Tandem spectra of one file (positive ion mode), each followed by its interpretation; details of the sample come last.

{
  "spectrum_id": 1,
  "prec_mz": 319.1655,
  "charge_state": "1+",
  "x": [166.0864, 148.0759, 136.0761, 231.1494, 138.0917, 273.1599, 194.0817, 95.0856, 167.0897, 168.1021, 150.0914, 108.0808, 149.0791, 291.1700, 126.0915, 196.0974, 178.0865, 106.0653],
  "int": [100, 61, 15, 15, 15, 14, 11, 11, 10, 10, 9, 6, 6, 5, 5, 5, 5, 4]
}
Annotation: Ion C17H23N2O4+, likely [M+H]+ of C17H22N2O4; structure open. (p = 0.93). Retention time: 205 s.

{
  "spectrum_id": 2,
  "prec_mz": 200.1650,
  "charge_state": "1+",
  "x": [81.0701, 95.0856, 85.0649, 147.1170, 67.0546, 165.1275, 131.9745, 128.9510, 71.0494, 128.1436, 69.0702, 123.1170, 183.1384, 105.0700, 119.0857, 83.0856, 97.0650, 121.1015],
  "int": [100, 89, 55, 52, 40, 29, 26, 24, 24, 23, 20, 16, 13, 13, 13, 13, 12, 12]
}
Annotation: Composition C11H22NO2+; not identified further. (p = 0.96). Retention time: 205 s.

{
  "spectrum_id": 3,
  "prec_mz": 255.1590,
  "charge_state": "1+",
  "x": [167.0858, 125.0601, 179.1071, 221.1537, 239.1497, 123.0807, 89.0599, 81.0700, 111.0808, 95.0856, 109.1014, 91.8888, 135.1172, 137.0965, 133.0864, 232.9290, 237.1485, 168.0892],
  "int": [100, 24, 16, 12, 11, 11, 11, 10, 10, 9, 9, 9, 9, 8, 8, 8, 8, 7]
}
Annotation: Composition C14H23O4+; not identified further. (p = 0.99). Retention time: 210 s.

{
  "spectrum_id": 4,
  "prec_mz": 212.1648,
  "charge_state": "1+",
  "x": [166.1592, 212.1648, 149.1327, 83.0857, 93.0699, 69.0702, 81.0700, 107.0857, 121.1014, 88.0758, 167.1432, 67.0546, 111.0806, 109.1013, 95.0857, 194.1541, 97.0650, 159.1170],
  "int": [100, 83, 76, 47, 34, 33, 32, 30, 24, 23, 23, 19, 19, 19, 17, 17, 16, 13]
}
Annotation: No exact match. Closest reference: Dodecanedioic acid, O=C(O)CCCCCCCCCCC(=O)O ([M+H-H2O]+ 213.1485), shifted by -0.9840 (+HN -O). Ion formula C12H22NO2+. The formula is firmer than the structure. Retention time: 212 s.

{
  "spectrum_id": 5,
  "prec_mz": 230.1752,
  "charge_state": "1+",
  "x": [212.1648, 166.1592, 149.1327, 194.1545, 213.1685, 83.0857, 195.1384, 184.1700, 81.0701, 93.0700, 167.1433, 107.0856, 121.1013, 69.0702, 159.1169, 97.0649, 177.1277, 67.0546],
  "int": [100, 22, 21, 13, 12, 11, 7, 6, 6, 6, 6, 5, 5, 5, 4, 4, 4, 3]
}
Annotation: Ion C12H24NO3+, likely [M+H]+ of C12H23NO3; structure open. Class: Fatty Acyls. (p = 0.97). Retention time: 212 s.
Chance of each structure for C12H23NO3 [M+H]+: 12-amino-12-oxododecanoic acid, NC(=O)CCCCCCCCCCC(=O)O (in silico) 0.21 | none of these 0.79

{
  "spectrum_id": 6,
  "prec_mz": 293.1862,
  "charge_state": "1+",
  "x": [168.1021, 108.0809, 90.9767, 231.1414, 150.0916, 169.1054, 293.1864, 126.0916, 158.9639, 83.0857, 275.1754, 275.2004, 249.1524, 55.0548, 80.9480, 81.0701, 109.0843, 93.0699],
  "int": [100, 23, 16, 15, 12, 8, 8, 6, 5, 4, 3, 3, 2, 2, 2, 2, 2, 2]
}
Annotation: Composition C16H25N2O3+; not identified further. (p = 0.98). Retention time: 213 s.

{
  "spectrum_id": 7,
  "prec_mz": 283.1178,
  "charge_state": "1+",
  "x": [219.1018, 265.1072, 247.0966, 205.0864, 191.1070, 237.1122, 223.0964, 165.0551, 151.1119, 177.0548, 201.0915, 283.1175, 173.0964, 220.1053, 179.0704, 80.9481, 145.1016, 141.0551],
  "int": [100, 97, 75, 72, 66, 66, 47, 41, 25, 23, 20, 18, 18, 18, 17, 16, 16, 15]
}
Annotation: Ion C14H19O6+, likely [M+H]+ of C14H18O6; structure open. (p = 0.95). Retention time: 214 s.

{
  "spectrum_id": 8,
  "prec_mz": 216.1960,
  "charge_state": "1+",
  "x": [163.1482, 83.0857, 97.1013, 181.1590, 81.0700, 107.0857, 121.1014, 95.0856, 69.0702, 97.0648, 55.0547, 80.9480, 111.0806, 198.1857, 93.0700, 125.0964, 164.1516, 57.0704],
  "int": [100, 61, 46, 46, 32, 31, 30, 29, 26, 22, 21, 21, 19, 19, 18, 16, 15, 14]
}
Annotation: Composition C12H26NO2+; not identified further. (p = 1.00). Retention time: 215 s.
